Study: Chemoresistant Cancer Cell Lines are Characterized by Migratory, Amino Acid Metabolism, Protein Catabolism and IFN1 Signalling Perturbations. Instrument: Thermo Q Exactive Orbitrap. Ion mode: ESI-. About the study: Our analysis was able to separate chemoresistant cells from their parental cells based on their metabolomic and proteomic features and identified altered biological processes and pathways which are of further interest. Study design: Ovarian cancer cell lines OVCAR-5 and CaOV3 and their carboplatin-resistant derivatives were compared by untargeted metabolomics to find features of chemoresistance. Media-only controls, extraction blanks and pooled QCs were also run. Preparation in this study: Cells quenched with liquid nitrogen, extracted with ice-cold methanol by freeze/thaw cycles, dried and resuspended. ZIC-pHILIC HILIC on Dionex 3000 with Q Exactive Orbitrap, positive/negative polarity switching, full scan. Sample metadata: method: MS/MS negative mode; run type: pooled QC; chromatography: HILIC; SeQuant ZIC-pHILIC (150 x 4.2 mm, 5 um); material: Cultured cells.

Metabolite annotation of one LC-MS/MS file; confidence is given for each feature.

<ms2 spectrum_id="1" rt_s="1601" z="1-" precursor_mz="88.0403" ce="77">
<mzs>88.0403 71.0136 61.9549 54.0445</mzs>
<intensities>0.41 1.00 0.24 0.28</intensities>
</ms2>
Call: Ion C3H6NO2-, likely [M-H]- of C3H7NO2; structure open.
Ranked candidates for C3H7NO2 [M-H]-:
0.30 Alanine, CC(N)C(=O)O
0.06 Lactamide, CC(O)C(N)=O
0.03 2-amino-3-methyloxiran-2-ol, CC1OC1(N)O
0.61 not listed
Peak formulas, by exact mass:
88.0403: precursor
71.0136: C3H3O2-

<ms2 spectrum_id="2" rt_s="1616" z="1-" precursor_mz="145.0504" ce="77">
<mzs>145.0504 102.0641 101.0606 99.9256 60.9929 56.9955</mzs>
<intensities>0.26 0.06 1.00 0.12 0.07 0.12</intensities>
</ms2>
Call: Ion formula C6H9O4-; adduct and structure open.
Peak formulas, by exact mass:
145.0504: precursor
101.0606: C5H9O2-
60.9929: CHO3-

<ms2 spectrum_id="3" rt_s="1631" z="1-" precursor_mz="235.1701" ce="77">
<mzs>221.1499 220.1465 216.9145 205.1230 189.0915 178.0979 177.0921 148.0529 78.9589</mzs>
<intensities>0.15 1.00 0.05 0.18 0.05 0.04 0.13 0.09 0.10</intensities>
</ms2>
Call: Ion C15H23O2-, likely [M-H]- of C15H24O2; structure open.
Ranked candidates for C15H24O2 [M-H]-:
0.07 2,6-di-tert-butyl-4-methoxyphenol, COc1cc(C(C)(C)C)c(O)c(C(C)(C)C)c1
0.06 2,5-Di-tert-butyl-4-methoxyphenol, COc1cc(C(C)(C)C)c(O)cc1C(C)(C)C
0.04 2,3-dibutyl-4-methoxyphenol, CCCCc1c(O)ccc(OC)c1CCCC
0.03 2,5-dibutyl-4-methoxyphenol, CCCCc1cc(OC)c(CCCC)cc1O
0.80 not listed
Peak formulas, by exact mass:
220.1465: C14H20O2-•
205.1230: C13H17O2-
177.0921: C11H13O2-

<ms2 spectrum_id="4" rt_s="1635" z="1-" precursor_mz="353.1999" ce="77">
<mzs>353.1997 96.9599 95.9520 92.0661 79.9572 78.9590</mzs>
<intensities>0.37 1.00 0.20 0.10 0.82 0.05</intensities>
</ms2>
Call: Best formula C16H34O6S as [M-H]-; not identified further.
Peak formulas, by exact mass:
353.1997: precursor
96.9599: HO4S-

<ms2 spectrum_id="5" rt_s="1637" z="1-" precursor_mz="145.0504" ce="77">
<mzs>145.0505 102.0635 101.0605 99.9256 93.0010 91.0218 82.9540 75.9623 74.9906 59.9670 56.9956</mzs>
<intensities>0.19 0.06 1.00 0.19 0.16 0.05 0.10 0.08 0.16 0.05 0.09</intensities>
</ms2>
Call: Ion formula C6H9O4-; adduct and structure open.
Peak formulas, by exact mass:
145.0505: precursor
101.0605: C5H9O2-

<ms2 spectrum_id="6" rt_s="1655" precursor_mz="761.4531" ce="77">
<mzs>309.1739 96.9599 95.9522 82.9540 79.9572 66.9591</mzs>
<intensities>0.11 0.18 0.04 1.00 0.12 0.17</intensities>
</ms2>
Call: Unknown.

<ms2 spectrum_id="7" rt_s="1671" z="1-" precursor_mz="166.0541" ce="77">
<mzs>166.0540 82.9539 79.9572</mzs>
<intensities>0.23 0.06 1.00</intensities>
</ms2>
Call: Ion C5H12NO3S-, likely [M-H]- of C5H13NO3S; structure open.

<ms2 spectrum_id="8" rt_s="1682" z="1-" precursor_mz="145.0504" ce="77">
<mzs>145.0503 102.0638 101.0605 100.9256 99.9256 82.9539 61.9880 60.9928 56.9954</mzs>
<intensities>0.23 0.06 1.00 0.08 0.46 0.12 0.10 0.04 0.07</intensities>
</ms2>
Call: Ion formula C6H9O4-; adduct and structure open.
Peak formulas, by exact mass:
145.0503: precursor
101.0605: C5H9O2-
60.9928: CHO3-

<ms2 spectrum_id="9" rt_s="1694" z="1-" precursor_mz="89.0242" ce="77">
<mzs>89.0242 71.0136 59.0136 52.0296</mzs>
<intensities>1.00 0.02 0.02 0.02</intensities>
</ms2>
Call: Ion C3H5O3-, likely [M-H]- of C3H6O3; structure open.
Ranked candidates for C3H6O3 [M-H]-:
0.48 Glyceraldehyde, O=CC(O)CO
0.24 1,1-dihydroxypropan-2-one, CC(=O)C(O)O
0.28 not listed
Peak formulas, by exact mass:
89.0242: precursor
71.0136: C3H3O2-
59.0136: C2H3O2-

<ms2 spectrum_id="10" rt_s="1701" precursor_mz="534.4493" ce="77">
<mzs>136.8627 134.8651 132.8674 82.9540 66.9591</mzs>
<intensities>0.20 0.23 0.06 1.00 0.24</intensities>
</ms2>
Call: Unknown.

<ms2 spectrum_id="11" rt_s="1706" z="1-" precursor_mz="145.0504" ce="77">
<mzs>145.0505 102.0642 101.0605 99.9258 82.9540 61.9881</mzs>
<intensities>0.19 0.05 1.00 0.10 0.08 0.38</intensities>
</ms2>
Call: Ion formula C6H9O4-; adduct and structure open.
Peak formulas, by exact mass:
145.0505: precursor
101.0605: C5H9O2-

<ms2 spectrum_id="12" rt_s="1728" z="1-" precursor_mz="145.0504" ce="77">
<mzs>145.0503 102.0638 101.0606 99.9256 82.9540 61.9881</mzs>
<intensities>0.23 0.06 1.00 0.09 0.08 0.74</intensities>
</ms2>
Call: Ion formula C6H9O4-; adduct and structure open.
Peak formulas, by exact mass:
145.0503: precursor
101.0606: C5H9O2-

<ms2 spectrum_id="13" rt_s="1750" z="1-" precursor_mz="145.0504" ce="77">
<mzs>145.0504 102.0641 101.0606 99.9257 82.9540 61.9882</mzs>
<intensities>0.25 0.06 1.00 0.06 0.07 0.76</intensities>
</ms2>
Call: Ion formula C6H9O4-; adduct and structure open.
Peak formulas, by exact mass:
145.0504: precursor
101.0606: C5H9O2-

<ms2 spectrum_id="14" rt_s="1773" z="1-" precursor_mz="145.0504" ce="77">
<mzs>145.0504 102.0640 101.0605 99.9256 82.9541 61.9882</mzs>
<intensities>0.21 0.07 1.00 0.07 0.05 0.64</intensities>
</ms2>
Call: Ion formula C6H9O4-; adduct and structure open.
Peak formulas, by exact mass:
145.0504: precursor
101.0605: C5H9O2-

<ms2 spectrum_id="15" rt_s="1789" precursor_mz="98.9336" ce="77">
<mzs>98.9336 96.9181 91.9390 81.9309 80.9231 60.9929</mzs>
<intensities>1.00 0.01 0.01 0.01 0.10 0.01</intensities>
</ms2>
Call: Not annotated.

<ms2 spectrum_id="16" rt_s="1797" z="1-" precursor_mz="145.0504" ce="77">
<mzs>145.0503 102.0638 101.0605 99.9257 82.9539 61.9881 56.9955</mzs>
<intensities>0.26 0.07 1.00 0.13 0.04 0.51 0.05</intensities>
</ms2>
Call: Ion formula C6H9O4-; adduct and structure open.
Peak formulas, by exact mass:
145.0503: precursor
101.0605: C5H9O2-

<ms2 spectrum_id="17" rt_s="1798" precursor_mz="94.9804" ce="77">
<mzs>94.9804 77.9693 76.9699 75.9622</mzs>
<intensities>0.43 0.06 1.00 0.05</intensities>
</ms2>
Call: Not annotated.

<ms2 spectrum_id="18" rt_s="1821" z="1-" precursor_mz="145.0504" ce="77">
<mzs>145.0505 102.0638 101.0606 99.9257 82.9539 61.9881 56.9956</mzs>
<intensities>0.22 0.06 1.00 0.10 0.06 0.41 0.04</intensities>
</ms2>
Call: Ion formula C6H9O4-; adduct and structure open.
Peak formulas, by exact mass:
145.0505: precursor
101.0606: C5H9O2-

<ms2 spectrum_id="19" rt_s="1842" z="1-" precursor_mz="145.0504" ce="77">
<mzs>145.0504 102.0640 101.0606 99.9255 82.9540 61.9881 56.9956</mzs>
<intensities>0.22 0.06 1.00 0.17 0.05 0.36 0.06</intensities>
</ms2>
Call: Ion formula C6H9O4-; adduct and structure open.
Peak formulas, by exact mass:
145.0504: precursor
101.0606: C5H9O2-

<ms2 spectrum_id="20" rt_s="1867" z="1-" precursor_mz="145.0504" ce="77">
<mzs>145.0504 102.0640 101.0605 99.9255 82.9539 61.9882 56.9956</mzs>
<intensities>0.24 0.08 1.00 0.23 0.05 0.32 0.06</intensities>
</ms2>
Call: Ion formula C6H9O4-; adduct and structure open.
Peak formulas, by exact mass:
145.0504: precursor
101.0605: C5H9O2-

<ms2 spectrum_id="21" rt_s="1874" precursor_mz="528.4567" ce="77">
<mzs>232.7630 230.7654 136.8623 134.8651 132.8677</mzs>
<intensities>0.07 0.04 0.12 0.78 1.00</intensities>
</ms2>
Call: Unknown.

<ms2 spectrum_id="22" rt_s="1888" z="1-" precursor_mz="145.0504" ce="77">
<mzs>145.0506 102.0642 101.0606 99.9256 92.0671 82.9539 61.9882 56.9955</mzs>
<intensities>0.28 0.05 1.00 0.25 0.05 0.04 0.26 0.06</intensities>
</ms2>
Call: Ion formula C6H9O4-; adduct and structure open.
Peak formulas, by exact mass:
145.0506: precursor
101.0606: C5H9O2-

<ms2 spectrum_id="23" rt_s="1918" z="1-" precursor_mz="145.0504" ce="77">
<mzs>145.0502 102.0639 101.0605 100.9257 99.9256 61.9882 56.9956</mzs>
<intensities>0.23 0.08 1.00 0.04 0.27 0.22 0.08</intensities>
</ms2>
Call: Ion formula C6H9O4-; adduct and structure open.
Peak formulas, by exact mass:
145.0502: precursor
101.0605: C5H9O2-
